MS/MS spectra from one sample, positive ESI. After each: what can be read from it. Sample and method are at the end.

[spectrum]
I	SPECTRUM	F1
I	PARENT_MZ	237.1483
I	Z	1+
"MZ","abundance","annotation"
"93.070","100","C7H9+ (loss of C7H12O3)"
"95.086","150","C7H11+ (loss of C7H10O3)"
"99.080","272","C6H11O+ (loss of C8H10O2)"
"109.065","96","C7H9O+ (loss of C7H12O2)"
"121.101","91",""
"123.080","230",""
"127.112","277","C8H15O+ (loss of C6H6O2)"
"137.060","96","C8H9O2+ (loss of C6H12O)"
"139.075","1000","C8H11O2+ (loss of C6H10O)"
"149.096","170","C10H13O+ (loss of C4H8O2)"
"151.075","728","C9H11O2+ (loss of C5H10O)"
"173.132","89","C13H17+ (loss of CH2O2 + H2O)"
"219.138","342","C14H19O2+ (loss of H2O)"
"237.148","798","precursor"
ID: Composition C14H21O3+; not identified further. Estimated probability 1.00. It comes off at 210 s.

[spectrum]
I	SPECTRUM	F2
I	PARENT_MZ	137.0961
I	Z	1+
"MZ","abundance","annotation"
"79.054","16","C6H7+ (loss of C3H6O)"
"81.070","48","C6H9+ (loss of C3H4O)"
"91.054","35","C7H7+ (loss of C2H6O)"
"93.070","31","C7H9+ (loss of C2H4O)"
"95.049","25","C6H7O+ (loss of C3H6)"
"95.086","86","C7H11+ (loss of C2H2O)"
"107.049","20","C7H7O+ (loss of C2H6)"
"109.065","23","C7H9O+ (loss of C2H4)"
"109.101","203","C8H13+ (loss of CO)"
"119.086","70","C9H11+ (loss of H2O)"
"121.065","17","C8H9O+ (loss of CH4)"
"122.036","17",""
"122.073","205","C8H10O+•"
"137.096","1000","precursor"
ID: Composition C9H13O+; not identified further. Estimated probability 1.00. It comes off at 215 s.

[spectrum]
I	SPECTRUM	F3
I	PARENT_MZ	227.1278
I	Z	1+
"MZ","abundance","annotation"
"93.070","224","C7H9+ (loss of C5H10O4)"
"95.049","287","C6H7O+ (loss of C6H12O3)"
"95.085","182","C7H11+ (loss of C5H8O4)"
"99.044","185","C5H7O2+ (loss of C7H12O2)"
"107.086","224","C8H11+ (loss of C4H8O4)"
"109.101","629","C8H13+ (loss of C4H6O4)"
"123.081","443",""
"125.096","291",""
"140.047","1000","C7H8O3+•"
"151.112","539","C10H15O+ (loss of C2H4O3)"
"155.070","393","C8H11O3+ (loss of C4H8O)"
"181.050","185",""
"209.154","321",""
"227.126","215","precursor"
ID: Composition C12H19O4+; not identified further. Possibly formed in the source. Estimated probability 0.99. It comes off at 224 s.

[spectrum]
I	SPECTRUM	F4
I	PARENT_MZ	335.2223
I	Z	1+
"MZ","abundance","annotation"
"93.070","644","C7H9+"
"95.085","558","C7H11+"
"99.044","575","C5H7O2+"
"107.085","637","C8H11+"
"109.065","712","C7H9O+"
"111.080","506","C7H11O+"
"123.080","677",""
"125.096","1000",""
"133.101","811",""
"149.096","473","C10H13O+ (loss of C10H18O3)"
"151.112","493","C10H15O+ (loss of C10H16O3)"
"173.133","595","C13H17+ (loss of C7H14O4)"
"317.211","855","C20H29O3+ (loss of H2O)"
"335.222","957","precursor"
ID: Composition C20H31O4+; not identified further. Estimated probability 1.00. It comes off at 223 s.

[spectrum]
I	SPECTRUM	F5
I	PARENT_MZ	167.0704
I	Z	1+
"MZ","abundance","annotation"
"79.054","39","C6H7+ (loss of C3H4O3)"
"81.070","35","C6H9+ (loss of C3H2O3)"
"84.960","53",""
"93.070","52","C7H9+ (loss of C2H2O3)"
"95.086","31","C7H11+ (loss of C2O3)"
"107.086","127",""
"109.065","82","C7H9O+ (loss of C2H2O2)"
"121.101","70",""
"123.044","79","C7H7O2+ (loss of C2H4O)"
"124.052","39","C7H8O2+•"
"125.096","38",""
"131.086","31",""
"149.096","103",""
"167.070","1000","precursor"
ID: Composition C9H11O3+; not identified further. Possibly formed in the source. Estimated probability 1.00. It comes off at 206 s.

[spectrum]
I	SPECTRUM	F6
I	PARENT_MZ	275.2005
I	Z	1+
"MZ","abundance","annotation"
"93.070","158","C7H9+ (loss of C11H18O2)"
"105.070","183","C8H9+ (loss of C10H18O2)"
"107.086","224","C8H11+ (loss of C10H16O2)"
"119.085","307","C9H11+ (loss of C9H16O2)"
"123.081","156",""
"133.101","177",""
"145.101","239","C11H13+ (loss of C7H14O2)"
"147.117","262","C11H15+ (loss of C7H12O2)"
"159.117","196","C12H15+ (loss of C6H12O2)"
"171.117","182","C13H15+ (loss of C5H12O2)"
"189.127","1000","C13H17O+ (loss of C5H10O)"
"217.159","191","C15H21O+ (loss of C3H6O)"
"257.190","188","C18H25O+ (loss of H2O)"
"275.201","683","precursor"
ID: Composition C18H27O2+; not identified further. Estimated probability 1.00. It comes off at 232 s.

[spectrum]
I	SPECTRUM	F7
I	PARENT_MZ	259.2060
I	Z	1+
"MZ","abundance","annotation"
"105.070","206","C8H9+ (loss of C10H18O)"
"119.086","333","C9H11+ (loss of C9H16O)"
"131.085","219","C10H11+ (loss of C8H16O)"
"145.101","572","C11H13+ (loss of C7H14O)"
"147.117","218","C11H15+ (loss of C7H12O)"
"157.101","248","C12H13+ (loss of C6H14O)"
"159.117","620","C12H15+ (loss of C6H12O)"
"171.117","217","C13H15+ (loss of C5H12O)"
"173.133","513","C13H17+ (loss of C5H10O)"
"185.132","262","C14H17+ (loss of C4H10O)"
"199.148","264","C15H19+ (loss of C3H8O)"
"201.164","1000","C15H21+ (loss of C3H6O)"
"241.195","389","C18H25+ (loss of H2O)"
"259.206","628","precursor"
ID: Composition C18H27O+; not identified further. Estimated probability 1.00. It comes off at 233 s.

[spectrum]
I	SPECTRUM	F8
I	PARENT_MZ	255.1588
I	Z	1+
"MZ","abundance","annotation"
"81.070","37",""
"85.028","26",""
"95.086","97","C7H11+ (loss of C7H12O4)"
"99.044","43","C5H7O2+ (loss of C9H16O2)"
"109.065","23",""
"123.080","183",""
"141.091","401","C8H13O2+ (loss of C6H10O2)"
"151.075","179","C9H11O2+ (loss of C5H12O2)"
"151.112","31",""
"169.086","1000","C9H13O3+ (loss of C5H10O)"
"181.050","27",""
"191.143","28",""
"209.154","116","C13H21O2+ (loss of CH2O2)"
"255.157","48","precursor"
ID: Composition C14H23O4+; not identified further. Estimated probability 1.00. It comes off at 209 s.

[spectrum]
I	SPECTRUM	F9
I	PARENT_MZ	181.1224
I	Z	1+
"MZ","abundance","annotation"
"93.070","633","C7H9+ (loss of C4H8O2)"
"95.049","522","C6H7O+ (loss of C5H10O)"
"95.086","222","C7H11+ (loss of C4H6O2)"
"107.086","453","C8H11+ (loss of C3H6O2)"
"121.065","208","C8H9O+ (loss of C3H8O)"
"121.101","998",""
"123.081","195",""
"135.080","345",""
"135.117","343","C10H15+ (loss of CH2O2)"
"137.096","291","C9H13O+ (loss of C2H4O)"
"145.101","349","C11H13+ (loss of 2 H2O)"
"163.112","624","C11H15O+ (loss of H2O)"
"171.065","378",""
"181.122","1000","precursor"
ID: Composition C11H17O2+; not identified further. Estimated probability 1.00. It comes off at 214 s.

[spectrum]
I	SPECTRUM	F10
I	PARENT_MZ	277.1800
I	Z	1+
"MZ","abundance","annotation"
"93.070","298","C7H9+ (loss of C10H16O3)"
"95.086","351","C7H11+ (loss of C10H14O3)"
"107.086","369","C8H11+ (loss of C9H14O3)"
"109.065","279","C7H9O+ (loss of C10H16O2)"
"109.101","307","C8H13+ (loss of C9H12O3)"
"111.080","273",""
"119.086","329","C9H11+ (loss of C8H14O3)"
"125.060","291",""
"133.101","469",""
"135.080","331",""
"149.096","332","C10H13O+ (loss of C7H12O2)"
"159.117","344","C12H15+ (loss of C5H10O3)"
"259.169","373","C17H23O2+ (loss of H2O)"
"277.180","1000","precursor"
ID: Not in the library, but it fragments like 7alpha-Hydroxydehydrocostus lactone (C=C1CCC2(O)C(=C)C(=O)OC2C2C(=C)CCC12) offset by +30.0470 = +C2H6. (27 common, 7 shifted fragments) Ion C17H25O3+, neutral C17H24O3. The formula is firmer than the structure. It comes off at 213 s.

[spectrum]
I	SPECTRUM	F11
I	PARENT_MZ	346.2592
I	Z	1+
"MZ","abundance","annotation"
"105.070","301","C8H9+"
"107.086","527","C8H11+"
"109.101","280","C8H13+"
"123.080","293",""
"125.096","254",""
"127.112","558","C8H15O+"
"155.107","423","C9H15O2+ (loss of C9H21NO3)"
"175.148","503","C13H19+ (loss of C5H17NO5)"
"189.127","342","C13H17O+ (loss of C5H19NO4)"
"193.159","910",""
"211.169","1000","C13H23O2+ (loss of C5H13NO3)"
"275.201","502","C18H27O2+ (loss of H9NO3)"
"293.211","592","C18H29O3+ (loss of 2 H2O + NH3)"
"311.222","899","C18H31O4+ (loss of H2O + NH3)"
ID: Ion C18H36NO5+, likely [M+NH4]+ of C18H32O5; structure open. Estimated probability 0.91. It comes off at 226 s.

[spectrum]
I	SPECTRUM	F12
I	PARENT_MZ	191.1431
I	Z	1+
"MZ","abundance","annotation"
"91.054","64","C7H7+ (loss of C6H12O)"
"93.070","68","C7H9+ (loss of C6H10O)"
"105.070","215","C8H9+ (loss of C5H10O)"
"107.086","102","C8H11+ (loss of C5H8O)"
"119.085","90","C9H11+ (loss of C4H8O)"
"131.086","277","C10H11+ (loss of C3H8O)"
"133.101","1000",""
"135.080","84",""
"145.101","204","C11H13+ (loss of C2H6O)"
"147.117","74","C11H15+ (loss of C2H4O)"
"149.133","79","C11H17+ (loss of C2H2O)"
"173.096","86",""
"173.133","325","C13H17+ (loss of H2O)"
"191.143","316","precursor"
ID: Composition C13H19O+; not identified further. Estimated probability 1.00. It comes off at 221 s.

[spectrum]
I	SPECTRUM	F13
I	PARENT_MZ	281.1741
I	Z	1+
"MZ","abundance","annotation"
"81.070","263","C6H9+"
"109.065","274","C7H9O+ (loss of C9H16O3)"
"123.081","198",""
"127.112","850","C8H15O+ (loss of C8H10O3)"
"135.081","417",""
"149.096","197","C10H13O+ (loss of C6H12O3)"
"153.091","324","C9H13O2+ (loss of C7H12O2)"
"155.107","452","C9H15O2+ (loss of C7H10O2)"
"177.091","431","C11H13O2+ (loss of C5H12O2)"
"195.102","695","C11H15O3+ (loss of C5H10O)"
"221.153","205","C14H21O2+ (loss of C2H4O2)"
"245.154","362","C16H21O2+ (loss of 2 H2O)"
"263.164","442","C16H23O3+ (loss of H2O)"
"281.173","1000","precursor"
ID: Composition C16H25O4+; not identified further. Estimated probability 0.99. It comes off at 224 s.

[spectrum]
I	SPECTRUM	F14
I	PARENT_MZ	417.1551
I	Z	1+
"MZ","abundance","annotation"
"103.054","110","C8H7+"
"107.049","56","C7H7O+"
"131.049","226","C9H7O+"
"145.065","65","C10H9O+"
"148.052","83",""
"163.075","212","C10H11O2+"
"167.070","804","C9H11O3+"
"173.060","197","C11H9O2+"
"181.049","836","C9H9O4+"
"191.070","1000","C11H11O3+"
"205.086","51","C12H13O3+"
"233.081","89","C13H13O4+ (loss of C9H12O4)"
"387.145","59",""
"417.150","121","precursor"
ID: Composition C22H25O8+; not identified further. Estimated probability 0.97. It comes off at 229 s.

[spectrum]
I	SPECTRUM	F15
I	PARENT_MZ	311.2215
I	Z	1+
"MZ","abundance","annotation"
"93.070","323","C7H9+"
"99.044","301","C5H7O2+"
"99.081","348","C6H11O+"
"107.086","671","C8H11+"
"123.081","456",""
"125.096","1000",""
"127.112","433","C8H15O+ (loss of C10H16O3)"
"133.101","278",""
"147.117","302","C11H15+ (loss of C7H16O4)"
"151.112","312","C10H15O+ (loss of C8H16O3)"
"165.127","311","C11H17O+ (loss of C7H14O3)"
"175.148","314","C13H19+ (loss of C5H12O4)"
"275.201","335","C18H27O2+ (loss of 2 H2O)"
"293.211","346","C18H29O3+ (loss of H2O)"
ID: Composition C18H31O4+; not identified further. Estimated probability 1.00. It comes off at 216 s.

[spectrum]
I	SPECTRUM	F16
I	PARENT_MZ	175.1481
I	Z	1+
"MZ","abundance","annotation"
"81.070","94","C6H9+ (loss of C7H10)"
"83.086","15",""
"91.054","42","C7H7+ (loss of C6H12)"
"93.070","33","C7H9+ (loss of C6H10)"
"95.085","83","C7H11+ (loss of C6H8)"
"105.070","156","C8H9+ (loss of C5H10)"
"107.085","50","C8H11+ (loss of C5H8)"
"119.085","436","C9H11+ (loss of C4H8)"
"131.085","21",""
"133.101","567",""
"147.117","122","C11H15+ (loss of C2H4)"
"157.101","27",""
"160.125","19",""
"175.148","1000","precursor"
ID: Composition C13H19+; not identified further. Estimated probability 1.00. It comes off at 232 s.

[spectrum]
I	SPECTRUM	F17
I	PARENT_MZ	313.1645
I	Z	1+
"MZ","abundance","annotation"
"79.054","240","C6H7+"
"81.070","230","C6H9+"
"83.086","258","C6H11+"
"97.065","461","C6H9O+"
"97.101","838","C7H13+"
"107.086","281","C8H11+"
"125.060","691","C7H9O2+ (loss of C9H16O4)"
"125.096","1000",""
"169.086","273","C9H13O3+ (loss of C7H12O3)"
"189.112","712","C9H17O4+ (loss of C7H8O2)"
"249.149","187","C15H21O3+ (loss of CH2O2 + H2O)"
"277.143","203","C16H21O4+ (loss of 2 H2O)"
"295.154","418","C16H23O5+ (loss of H2O)"
"313.164","328","precursor"
ID: Composition C16H25O6+; not identified further. Estimated probability 0.98. It comes off at 218 s.

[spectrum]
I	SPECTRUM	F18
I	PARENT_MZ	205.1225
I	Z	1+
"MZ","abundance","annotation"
"105.070","107","C8H9+ (loss of C5H8O2)"
"117.070","165","C9H9+ (loss of C4H8O2)"
"119.086","119","C9H11+ (loss of C4H6O2)"
"131.086","104","C10H11+ (loss of C3H6O2)"
"145.065","314","C10H9O+ (loss of C3H8O)"
"145.101","431","C11H13+ (loss of C2H4O2)"
"147.080","324","C10H11O+ (loss of C3H6O)"
"149.060","253","C9H9O2+ (loss of C4H8)"
"159.117","158","C12H15+ (loss of CH2O2)"
"162.104","138","C11H14O+•"
"163.112","891","C11H15O+ (loss of C2H2O)"
"173.060","248",""
"187.112","101","C13H15O+ (loss of H2O)"
"205.122","1000","precursor"
ID: Composition C13H17O2+; not identified further. Estimated probability 1.00. It comes off at 226 s.

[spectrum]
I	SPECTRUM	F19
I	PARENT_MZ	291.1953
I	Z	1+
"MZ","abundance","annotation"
"99.044","521","C5H7O2+ (loss of C13H20O)"
"105.070","297","C8H9+ (loss of C10H18O3)"
"109.101","365","C8H13+ (loss of C10H14O3)"
"119.086","301","C9H11+ (loss of C9H16O3)"
"133.101","297",""
"135.080","380",""
"137.096","337","C9H13O+ (loss of C9H14O2)"
"145.101","317",""
"147.117","1000","C11H15+ (loss of C7H12O3)"
"163.112","299","C11H15O+ (loss of C7H12O2)"
"205.122","182",""
"215.143","189","C15H19O+ (loss of C3H8O2)"
"273.185","353","C18H25O2+ (loss of H2O)"
"291.196","403","precursor"
ID: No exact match. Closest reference: 7-methylidene-10-oxo-4-propan-2-ylundec-5-enoic acid, C=C(C=CC(CCC(=O)O)C(C)C)CCC(C)=O ([M+H-H2O]+ 235.1693), shifted by +56.0262 (+C3H4O). 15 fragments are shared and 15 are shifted. That gives C18H27O3+. The scaffold is a hypothesis. It comes off at 215 s.

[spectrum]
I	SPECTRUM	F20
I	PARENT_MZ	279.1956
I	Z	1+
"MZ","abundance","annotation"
"81.070","689","C6H9+ (loss of C11H18O3)"
"93.070","875","C7H9+ (loss of C10H18O3)"
"95.085","629","C7H11+ (loss of C10H16O3)"
"99.044","658","C5H7O2+ (loss of C12H20O)"
"107.085","919","C8H11+ (loss of C9H16O3)"
"109.065","1000","C7H9O+ (loss of C10H18O2)"
"111.080","579","C7H11O+ (loss of C10H16O2)"
"119.086","755","C9H11+ (loss of C8H16O3)"
"121.101","690",""
"133.101","735",""
"135.080","478",""
"135.117","490","C10H15+ (loss of C7H12O3)"
"145.101","535","C11H13+ (loss of C6H14O3)"
"279.194","564","precursor"
ID: Composition C17H27O3+; not identified further. Estimated probability 1.00. It comes off at 227 s.

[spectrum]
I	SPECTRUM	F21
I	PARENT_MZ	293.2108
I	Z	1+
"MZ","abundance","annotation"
"93.070","339","C7H9+"
"95.086","332","C7H11+ (loss of C11H18O3)"
"99.044","1000","C5H7O2+ (loss of C13H22O)"
"107.086","535","C8H11+ (loss of C10H18O3)"
"109.065","414","C7H9O+ (loss of C11H20O2)"
"109.101","399","C8H13+ (loss of C10H16O3)"
"119.086","356","C9H11+ (loss of C9H18O3)"
"123.080","713",""
"125.096","649",""
"127.112","421","C8H15O+ (loss of C10H14O2)"
"147.117","452","C11H15+ (loss of C7H14O3)"
"149.096","406","C10H13O+ (loss of C8H16O2)"
"165.128","330","C11H17O+ (loss of C7H12O2)"
"275.201","412","C18H27O2+ (loss of H2O)"
ID: Composition C18H29O3+; not identified further. Estimated probability 1.00. It comes off at 205 s.

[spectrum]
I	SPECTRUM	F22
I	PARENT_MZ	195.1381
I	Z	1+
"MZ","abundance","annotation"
"81.070","757","C6H9+ (loss of C6H10O2)"
"85.065","443","C5H9O+ (loss of C7H10O)"
"93.070","764","C7H9+ (loss of C5H10O2)"
"95.086","357","C7H11+ (loss of C5H8O2)"
"101.060","387","C5H9O2+ (loss of C7H10)"
"107.086","764","C8H11+ (loss of C4H8O2)"
"121.101","600",""
"135.080","584",""
"135.117","991","C10H15+ (loss of C2H4O2)"
"137.096","662","C9H13O+ (loss of C3H6O)"
"149.096","380","C10H13O+ (loss of C2H6O)"
"159.117","665","C12H15+ (loss of 2 H2O)"
"177.127","641","C12H17O+ (loss of H2O)"
"195.138","1000","precursor"
ID: Composition C12H19O2+; not identified further. Estimated probability 1.00. It comes off at 209 s.

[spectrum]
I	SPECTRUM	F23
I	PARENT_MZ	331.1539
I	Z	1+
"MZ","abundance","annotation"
"119.049","164","C8H7O+"
"137.060","766","C8H9O2+ (loss of C11H14O3)"
"151.075","1000","C9H11O2+ (loss of C10H12O3)"
"163.075","250","C10H11O2+ (loss of C9H12O3)"
"189.091","368","C12H13O2+ (loss of C7H10O3)"
"195.080","313","C14H11O+ (loss of C5H12O4)"
"223.075","171",""
"227.107","503","C15H15O2+ (loss of C4H8O3)"
"253.086","225","C16H13O3+ (loss of C3H10O2)"
"253.122","233","C17H17O2+ (loss of C2H6O3)"
"255.102","403","C16H15O3+ (loss of C3H8O2)"
"285.112","204","C17H17O4+ (loss of C2H6O)"
"287.128","299","C17H19O4+ (loss of C2H4O)"
"331.152","326","precursor"
ID: Composition C19H23O5+; not identified further. Estimated probability 1.00. It comes off at 204 s.

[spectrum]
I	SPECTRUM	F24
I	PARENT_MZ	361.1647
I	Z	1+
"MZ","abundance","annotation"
"107.049","230","C7H7O+"
"121.065","194","C8H9O+"
"151.076","222","C9H11O2+"
"157.065","198","C11H9O+"
"161.060","332","C10H9O2+"
"163.075","252","C10H11O2+ (loss of C10H14O4)"
"167.070","769","C9H11O3+ (loss of C11H14O3)"
"181.086","1000","C10H13O3+ (loss of C10H12O3)"
"189.091","714","C12H13O2+ (loss of C8H12O4)"
"225.092","211","C15H13O2+ (loss of C5H12O4)"
"257.117","251","C16H17O3+ (loss of C4H8O3)"
"283.096","177","C17H15O4+ (loss of C3H10O2)"
"285.112","420","C17H17O4+ (loss of C3H8O2)"
"361.162","377","precursor"
ID: Composition C20H25O6+; not identified further. Estimated probability 1.00. It comes off at 203 s.

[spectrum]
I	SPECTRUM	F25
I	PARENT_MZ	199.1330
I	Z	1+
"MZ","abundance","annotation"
"93.070","370","C7H9+ (loss of C4H10O3)"
"95.049","263","C6H7O+ (loss of C5H12O2)"
"97.065","360","C6H9O+ (loss of C5H10O2)"
"107.086","309","C8H11+ (loss of C3H8O3)"
"121.101","1000",""
"135.117","250","C10H15+ (loss of CH2O2 + H2O)"
"139.111","411","C9H15O+ (loss of C2H4O2)"
"140.047","626",""
"145.101","245","C11H13+ (loss of 3 H2O)"
"153.127","763","C10H17O+ (loss of CH2O2)"
"157.101","386",""
"163.112","586","C11H15O+ (loss of 2 H2O)"
"181.122","896","C11H17O2+ (loss of H2O)"
"199.133","630","precursor"
ID: Composition C11H19O3+; not identified further. Estimated probability 1.00. It comes off at 215 s.

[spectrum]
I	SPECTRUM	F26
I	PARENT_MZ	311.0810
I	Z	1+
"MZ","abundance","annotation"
"92.049","198","C6H6N+ (piece *c1ccc(N)cc1)"
"108.044","395","C6H6NO+"
"110.060","29","C6H8NO+"
"127.112","31",""
"154.061","43","C6H8N3O2+ (piece *Nc1cc(OC)nc(OC)n1)"
"155.069","54",""
"156.011","676","C6H6NO2S+ (piece *S(=O)(=O)c1ccc(N)cc1)"
"156.077","868","C6H10N3O2+ (piece *Nc1cc(OC)nc(OC)n1)"
"173.058","42",""
"218.023","143","C6H8N3O4S+ (piece *S(=O)(=O)Nc1cc(OC)nc(OC)n1)"
"230.080","47",""
"236.034","38",""
"245.103","232","C12H13N4O2+ (loss of H2O2S)"
"311.081","1000","precursor"
ID: [M+H]+, C12H14N4O4S, COc1cc(NS(=O)(=O)c2ccc(N)cc2)nc(OC)n1, Sulfadimethoxine [level 2]. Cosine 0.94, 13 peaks. It comes off at 208 s.

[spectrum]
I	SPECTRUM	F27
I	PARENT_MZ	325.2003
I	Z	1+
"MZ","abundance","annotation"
"93.070","439","C7H9+"
"95.086","515","C7H11+"
"99.044","898","C5H7O2+"
"107.086","590","C8H11+"
"109.065","480","C7H9O+"
"123.080","702",""
"125.096","561",""
"127.112","711","C8H15O+ (loss of C10H14O4)"
"135.080","515",""
"137.096","448","C9H13O+ (loss of C9H16O4)"
"183.102","433","C10H15O3+ (loss of C8H14O2)"
"289.179","434","C18H25O3+ (loss of 2 H2O)"
"307.189","508",""
"325.199","1000","precursor"
ID: Composition C18H29O5+; not identified further. Estimated probability 0.92. It comes off at 219 s.

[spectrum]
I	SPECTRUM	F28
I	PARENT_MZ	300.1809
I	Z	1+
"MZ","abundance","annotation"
"99.044","525","C5H7O2+"
"101.060","227","C5H9O2+ (loss of C10H17NO3)"
"109.065","74","C7H9O+ (loss of C8H17NO4)"
"129.054","57","C6H9O3+ (loss of C9H17NO2)"
"137.096","204","C9H13O+ (loss of C6H13NO4)"
"165.091","116","C10H13O2+ (loss of C5H13NO3)"
"167.108","59",""
"187.112","115","C13H15O+ (loss of C2H11NO4)"
"205.122","544","C13H17O2+ (loss of C2H9NO3)"
"223.133","688","C13H19O3+ (loss of C2H7NO2)"
"229.124","85",""
"247.133","507","C15H19O3+ (loss of 2 H2O + NH3)"
"265.143","1000","C15H21O4+ (loss of H2O + NH3)"
"283.154","264","C15H23O5+ (loss of NH3)"
ID: Ion C15H26NO5+, likely [M+NH4]+ of C15H22O5; structure open. Estimated probability 0.99. It comes off at 203 s.
Chance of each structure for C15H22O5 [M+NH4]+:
2,5,8,11,14-Pentadecanepentone, CC(=O)CCC(=O)CCC(=O)CCC(=O)CCC(C)=O 0.13
not listed 0.87

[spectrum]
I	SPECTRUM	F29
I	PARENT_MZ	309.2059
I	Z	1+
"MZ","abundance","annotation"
"99.044","981","C5H7O2+"
"107.085","623","C8H11+"
"109.065","691","C7H9O+"
"119.086","581","C9H11+ (loss of C9H18O4)"
"121.101","661",""
"123.080","762",""
"125.096","634",""
"135.080","603",""
"145.101","585","C11H13+ (loss of C7H16O4)"
"149.096","652","C10H13O+ (loss of C8H16O3)"
"163.112","623","C11H15O+ (loss of C7H14O3)"
"205.122","801","C13H17O2+ (loss of C5H12O2)"
"291.195","1000","C18H27O3+ (loss of H2O)"
"309.205","671","precursor"
ID: Composition C18H29O4+; not identified further. Estimated probability 1.00. It comes off at 218 s.

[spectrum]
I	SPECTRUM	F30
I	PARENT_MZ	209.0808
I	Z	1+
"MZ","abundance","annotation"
"91.054","257","C7H7+ (loss of C4H6O4)"
"93.033","283","C6H5O+ (loss of C5H8O3)"
"93.070","279","C7H9+ (loss of C4H4O4)"
"106.041","588","C7H6O+•"
"121.065","733","C8H9O+ (loss of C3H4O3)"
"123.080","359",""
"125.060","350","C7H9O2+ (loss of C4H4O2)"
"149.060","1000","C9H9O2+ (loss of C2H4O2)"
"149.096","248",""
"151.112","310",""
"153.091","212","C9H13O2+ (loss of C2O2)"
"177.055","424","C10H9O3+ (loss of CH4O)"
"181.086","216","C10H13O3+ (loss of CO)"
"209.081","263","precursor"
ID: Composition C11H13O4+; not identified further. Estimated probability 1.00. It comes off at 227 s.

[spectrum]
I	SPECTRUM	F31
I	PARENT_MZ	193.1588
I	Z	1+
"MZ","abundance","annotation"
"81.070","68","C6H9+ (loss of C7H12O)"
"93.070","153","C7H9+ (loss of C6H12O)"
"95.085","82","C7H11+ (loss of C6H10O)"
"105.070","103","C8H9+ (loss of C5H12O)"
"107.085","296","C8H11+ (loss of C5H10O)"
"119.086","204","C9H11+ (loss of C4H10O)"
"123.080","74",""
"123.117","54","C9H15+ (loss of C4H6O)"
"133.101","401",""
"135.117","1000","C10H15+ (loss of C3H6O)"
"137.096","124","C9H13O+ (loss of C4H8)"
"147.117","78","C11H15+ (loss of C2H6O)"
"175.148","537","C13H19+ (loss of H2O)"
"193.159","550","precursor"
ID: Ion C13H21O+, likely [M+H]+ of C13H20O; structure open. Estimated probability 0.79. It comes off at 231 s.
Chance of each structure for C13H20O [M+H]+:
Ionone, CC(=O)C=CC1C(C)=CCCC1(C)C 0.10
1-(3-methyl-6-prop-1-en-2-ylcyclohex-2-en-1-yl)propan-2-one, C=C(C)C1CCC(C)=CC1CC(C)=O 0.05
pseudoionone, CC(=O)C=CC=C(C)CCC=C(C)C 0.04
not listed 0.81

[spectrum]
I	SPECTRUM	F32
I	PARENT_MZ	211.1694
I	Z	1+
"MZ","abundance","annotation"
"81.070","186","C6H9+ (loss of C7H14O2)"
"95.086","347","C7H11+ (loss of C6H12O2)"
"107.086","315","C8H11+ (loss of C5H12O2)"
"109.065","161","C7H9O+ (loss of C6H14O)"
"109.101","1000","C8H13+ (loss of C5H10O2)"
"119.086","266",""
"123.080","158",""
"133.101","275",""
"135.117","847","C10H15+ (loss of C3H8O2)"
"137.096","196","C9H13O+ (loss of C4H10O)"
"151.112","140","C10H15O+ (loss of C3H8O)"
"151.148","148","C11H19+ (loss of C2H4O2)"
"175.148","325","C13H19+ (loss of 2 H2O)"
"193.159","250","C13H21O+ (loss of H2O)"
ID: Composition C13H23O2+; not identified further. Estimated probability 1.00. It comes off at 215 s.

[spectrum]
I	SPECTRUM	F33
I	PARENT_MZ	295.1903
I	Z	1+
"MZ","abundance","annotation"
"93.070","347","C7H9+"
"99.044","307","C5H7O2+ (loss of C12H20O2)"
"107.086","343","C8H11+ (loss of C9H16O4)"
"111.080","350","C7H11O+ (loss of C10H16O3)"
"125.060","409","C7H9O2+ (loss of C10H18O2)"
"125.096","1000",""
"149.096","418","C10H13O+ (loss of C7H14O3)"
"153.091","467","C9H13O2+ (loss of C8H14O2)"
"167.107","633","C10H15O2+ (loss of C7H12O2)"
"195.101","387","C11H15O3+ (loss of C6H12O)"
"209.117","373","C12H17O3+ (loss of C5H10O)"
"237.091","353",""
"277.180","305","C17H25O3+ (loss of H2O)"
"295.189","326","precursor"
ID: Composition C17H27O4+; not identified further. Estimated probability 0.99. It comes off at 217 s.

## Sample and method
Instrument: Q Exactive
Run type: blank
Project: Homechem LCMS data
MassIVE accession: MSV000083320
